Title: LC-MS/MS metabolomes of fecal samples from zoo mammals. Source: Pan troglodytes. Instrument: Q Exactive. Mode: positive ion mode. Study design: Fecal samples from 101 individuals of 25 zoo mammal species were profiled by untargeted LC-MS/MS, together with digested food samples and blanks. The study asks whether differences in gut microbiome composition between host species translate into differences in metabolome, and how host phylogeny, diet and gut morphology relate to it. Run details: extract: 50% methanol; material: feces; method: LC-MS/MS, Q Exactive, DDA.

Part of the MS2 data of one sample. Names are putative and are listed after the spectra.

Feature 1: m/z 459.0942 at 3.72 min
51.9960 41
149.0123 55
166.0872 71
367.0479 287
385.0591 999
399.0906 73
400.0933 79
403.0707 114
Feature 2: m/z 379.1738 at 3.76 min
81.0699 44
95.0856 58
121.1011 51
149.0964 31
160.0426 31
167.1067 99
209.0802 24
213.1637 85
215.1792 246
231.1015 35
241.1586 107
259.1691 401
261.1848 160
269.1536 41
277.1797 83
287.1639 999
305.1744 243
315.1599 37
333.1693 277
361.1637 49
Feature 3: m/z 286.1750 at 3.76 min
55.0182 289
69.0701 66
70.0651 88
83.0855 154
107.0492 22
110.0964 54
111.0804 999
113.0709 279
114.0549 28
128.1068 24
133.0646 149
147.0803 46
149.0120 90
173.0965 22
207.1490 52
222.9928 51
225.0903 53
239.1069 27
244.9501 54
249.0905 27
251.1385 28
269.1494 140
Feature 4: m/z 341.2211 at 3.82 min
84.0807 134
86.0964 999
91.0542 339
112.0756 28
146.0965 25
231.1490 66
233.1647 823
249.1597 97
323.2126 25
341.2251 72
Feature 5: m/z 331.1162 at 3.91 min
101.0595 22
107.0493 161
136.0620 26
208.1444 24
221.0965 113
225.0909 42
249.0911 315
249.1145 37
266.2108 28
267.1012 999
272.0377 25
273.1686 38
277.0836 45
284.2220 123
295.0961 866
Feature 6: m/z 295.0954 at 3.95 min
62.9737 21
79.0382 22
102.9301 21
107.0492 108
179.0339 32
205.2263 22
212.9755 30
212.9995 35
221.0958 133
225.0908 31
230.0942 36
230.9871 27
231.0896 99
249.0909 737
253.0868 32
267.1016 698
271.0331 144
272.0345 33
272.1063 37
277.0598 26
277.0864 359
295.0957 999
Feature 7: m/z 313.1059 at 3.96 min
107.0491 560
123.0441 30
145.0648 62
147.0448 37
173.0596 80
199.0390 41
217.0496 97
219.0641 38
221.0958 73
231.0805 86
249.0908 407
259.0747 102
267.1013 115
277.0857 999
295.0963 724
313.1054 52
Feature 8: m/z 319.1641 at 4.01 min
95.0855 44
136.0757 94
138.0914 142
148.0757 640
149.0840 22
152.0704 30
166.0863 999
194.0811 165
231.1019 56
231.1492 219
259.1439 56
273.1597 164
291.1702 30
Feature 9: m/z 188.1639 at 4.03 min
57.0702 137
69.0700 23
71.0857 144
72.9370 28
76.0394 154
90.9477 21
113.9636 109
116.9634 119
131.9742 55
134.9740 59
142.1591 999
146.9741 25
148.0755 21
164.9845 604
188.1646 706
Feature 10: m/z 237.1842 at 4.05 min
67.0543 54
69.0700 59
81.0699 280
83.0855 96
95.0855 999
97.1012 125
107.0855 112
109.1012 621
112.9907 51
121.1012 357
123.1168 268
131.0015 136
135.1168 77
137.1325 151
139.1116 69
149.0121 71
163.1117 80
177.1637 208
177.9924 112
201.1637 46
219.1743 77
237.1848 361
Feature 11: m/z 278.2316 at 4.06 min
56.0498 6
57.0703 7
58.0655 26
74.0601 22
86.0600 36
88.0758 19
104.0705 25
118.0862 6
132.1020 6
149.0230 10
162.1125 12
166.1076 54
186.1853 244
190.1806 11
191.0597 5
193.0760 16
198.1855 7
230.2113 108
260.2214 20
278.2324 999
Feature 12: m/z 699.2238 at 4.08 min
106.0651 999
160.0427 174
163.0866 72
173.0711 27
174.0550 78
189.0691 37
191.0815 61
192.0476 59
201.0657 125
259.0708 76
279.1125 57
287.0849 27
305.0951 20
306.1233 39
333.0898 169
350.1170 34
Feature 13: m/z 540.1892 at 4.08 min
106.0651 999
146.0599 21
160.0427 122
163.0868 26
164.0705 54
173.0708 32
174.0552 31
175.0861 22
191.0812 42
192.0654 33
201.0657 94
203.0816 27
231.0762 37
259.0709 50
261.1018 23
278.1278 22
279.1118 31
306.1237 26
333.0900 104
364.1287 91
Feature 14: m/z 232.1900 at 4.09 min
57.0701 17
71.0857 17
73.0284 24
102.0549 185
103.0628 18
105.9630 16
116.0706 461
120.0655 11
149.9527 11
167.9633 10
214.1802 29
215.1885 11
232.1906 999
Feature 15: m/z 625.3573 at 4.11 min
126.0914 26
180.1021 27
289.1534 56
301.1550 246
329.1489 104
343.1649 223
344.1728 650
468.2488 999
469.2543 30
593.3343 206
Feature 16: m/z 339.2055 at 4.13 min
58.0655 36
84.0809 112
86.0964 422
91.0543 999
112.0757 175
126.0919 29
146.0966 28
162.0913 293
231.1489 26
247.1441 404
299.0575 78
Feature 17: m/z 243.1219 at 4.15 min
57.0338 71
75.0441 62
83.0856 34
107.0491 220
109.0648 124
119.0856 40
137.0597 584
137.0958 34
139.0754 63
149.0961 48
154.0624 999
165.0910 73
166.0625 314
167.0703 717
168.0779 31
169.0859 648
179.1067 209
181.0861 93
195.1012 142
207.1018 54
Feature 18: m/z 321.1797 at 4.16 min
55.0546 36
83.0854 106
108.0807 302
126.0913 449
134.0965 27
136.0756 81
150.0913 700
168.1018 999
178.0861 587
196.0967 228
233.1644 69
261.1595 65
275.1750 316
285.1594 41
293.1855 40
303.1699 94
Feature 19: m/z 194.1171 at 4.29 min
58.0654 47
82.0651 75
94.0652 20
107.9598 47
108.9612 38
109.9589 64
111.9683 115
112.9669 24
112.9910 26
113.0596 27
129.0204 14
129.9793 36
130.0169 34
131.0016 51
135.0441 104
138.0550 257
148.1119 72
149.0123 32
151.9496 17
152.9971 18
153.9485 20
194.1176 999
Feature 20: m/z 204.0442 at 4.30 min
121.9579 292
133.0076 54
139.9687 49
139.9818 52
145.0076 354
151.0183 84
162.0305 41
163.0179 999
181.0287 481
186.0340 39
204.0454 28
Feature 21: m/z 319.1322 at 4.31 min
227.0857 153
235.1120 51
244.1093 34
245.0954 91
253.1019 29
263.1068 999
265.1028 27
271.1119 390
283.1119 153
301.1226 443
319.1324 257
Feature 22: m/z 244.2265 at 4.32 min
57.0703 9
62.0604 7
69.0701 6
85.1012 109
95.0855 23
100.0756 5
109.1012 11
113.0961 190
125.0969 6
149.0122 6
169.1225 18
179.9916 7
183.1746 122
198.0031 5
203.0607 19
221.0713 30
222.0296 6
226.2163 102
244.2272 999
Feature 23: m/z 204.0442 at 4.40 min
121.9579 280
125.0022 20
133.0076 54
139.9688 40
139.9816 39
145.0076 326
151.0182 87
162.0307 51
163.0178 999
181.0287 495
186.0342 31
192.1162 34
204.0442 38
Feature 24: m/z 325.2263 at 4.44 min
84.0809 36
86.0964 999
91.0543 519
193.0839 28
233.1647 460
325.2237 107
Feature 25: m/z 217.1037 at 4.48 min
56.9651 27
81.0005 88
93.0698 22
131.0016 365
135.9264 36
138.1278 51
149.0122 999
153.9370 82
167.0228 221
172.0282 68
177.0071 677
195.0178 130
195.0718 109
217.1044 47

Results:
1 (459.0942): Unassigned.
2 (379.1738): Likely formula C20H26O7 ([M+H]+, ion C20H27O7+).
Chance of each structure for C20H26O7 [M+H]+: gibberellin A17, C=C1CC23CC1(O)CCC2C1(C(=O)O)CCCC(C)(C(=O)O)C1C3C(=O)O, p=8%; Viburspiran, CCCCCC1C2C(=O)OC(=O)C23CCC12C(=O)OC(=O)C2CC(C)C3O, p=8%; none of these, p=84%
3 (286.1750): Likely formula C13H23N3O4 ([M+H]+, ion C13H24N3O4+).
Chance of each structure for C13H23N3O4 [M+H]+: CCCCC=CC(=O)NC(CCCNC(N)=O)C(=O)O (in silico), p=18%; none of these, p=82%
4 (341.2211): Likely formula C21H28N2O2 ([M+H]+, ion C21H29N2O2+).
5 (331.1162): Likely formula C18H18O6 ([M+H]+, ion C18H19O6+).
Chance of each structure for C18H18O6 [M+H]+: O=C(O)C(Cc1cccc(O)c1)C(Cc1cccc(O)c1)C(=O)O (in silico), p=6%; 2,2-bis[(2-hydroxyphenyl)methyl]butanedioic acid, O=C(O)CC(Cc1ccccc1O)(Cc1ccccc1O)C(=O)O, p=5%; 2,2-bis(2-hydroxyphenyl)hexanedioic acid, O=C(O)CCCC(C(=O)O)(c1ccccc1O)c1ccccc1O, p=3%; none of these, p=86%
6 (295.0954): Composition C18H15O4+; not identified further.
Chance of each structure for C18H16O5 [M+H-H2O]+: 2-hydroxy-3,4-bis[(4-hydroxyphenyl)methyl]-2H-furan-5-one, O=C1OC(O)C(Cc2ccc(O)cc2)=C1Cc1ccc(O)cc1, p=13%; none of these, p=87%
7 (313.1059): Composition C18H17O5+; not identified further.
8 (319.1641): Likely formula C17H22N2O4 ([M+H]+, ion C17H23N2O4+).
9 (188.1639): Likely formula C10H21NO2 ([M+H]+, ion C10H22NO2+). Likely class: Carboxylic acids and derivatives.
Chance of each structure for C10H21NO2 [M+H]+: 2-(octylamino)acetic acid, CCCCCCCCNCC(=O)O, p=24%; none of these, p=76%
10 (237.1842): Likely formula C15H24O2 ([M+H]+, ion C15H25O2+).
11 (278.2316): Composition C14H32NO4+; not identified further. Likely class: Organonitrogen compounds.
12 (699.2238): Assigned ions: 160.0427 C6H10NO2S+, 106.0651 C7H8N+. Composition C32H39N6O8S2+; not identified further. Likely class: Peptidomimetics.
13 (540.1892): Likely formula C26H29N5O6S ([M+H]+, ion C26H30N5O6S+). Likely class: Peptidomimetics.
14 (232.1900): Likely formula C12H25NO3 ([M+H]+, ion C12H26NO3+).
15 (625.3573): Likely formula C34H48N4O7 ([M+H]+, ion C34H49N4O7+).
16 (339.2055): Level 3: related to the [M]+ ion of Denatonium, CC[N+](CC)(CC(=O)Nc1c(C)cccc1C)Cc1ccccc1, with +O -H2 (+13.9793 Da). That gives C21H27N2O2+. Likely change: CH2 oxidized to a carbonyl. The scaffold is a hypothesis.
17 (243.1219): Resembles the [M+H]+ spectrum of Guaifenesin (COc1ccccc1OCC(O)CO, m/z 199.0965); the precursor differs by +C2H4O. Ion C12H19O5+, neutral C12H18O5. The scaffold is a hypothesis.
18 (321.1797): Assigned ions: 178.0861 C10H12NO2+, 168.1018 C9H14NO2+, 150.0913 C9H12NO+, 126.0913 C7H12NO+. Likely formula C17H24N2O4 ([M+H]+, ion C17H25N2O4+).
19 (194.1171): Likely formula C11H15NO2 ([M+H]+, ion C11H16NO2+).
Chance of each structure: Isobutamben, CC(C)COC(=O)c1ccc(N)cc1 as [M+H]+, p=7%; Butyl 4-aminobenzoate, CCCCOC(=O)c1ccc(N)cc1 as [M+H]+, p=4%; 2-methylpropyl 1-methylpyridin-1-ium-4-carboxylate, CC(C)COC(=O)c1cc[n+](C)cc1 as [M]+, p=3%; none of these, p=86%
20 (204.0442): Unassigned.
21 (319.1322): Composition C21H19O3+; not identified further.
22 (244.2265): Likely formula C14H29NO2 ([M+H]+, ion C14H30NO2+).
Chance of each structure for C14H29NO2 [M+H]+: CCCCCCC(=O)CCCCCNCCO (in silico), p=12%; none of these, p=88%
23 (204.0442): Not annotated.
24 (325.2263): Composition C21H29N2O+; not identified further. Likely class: Carboxylic acids and derivatives.
25 (217.1037): No annotation.
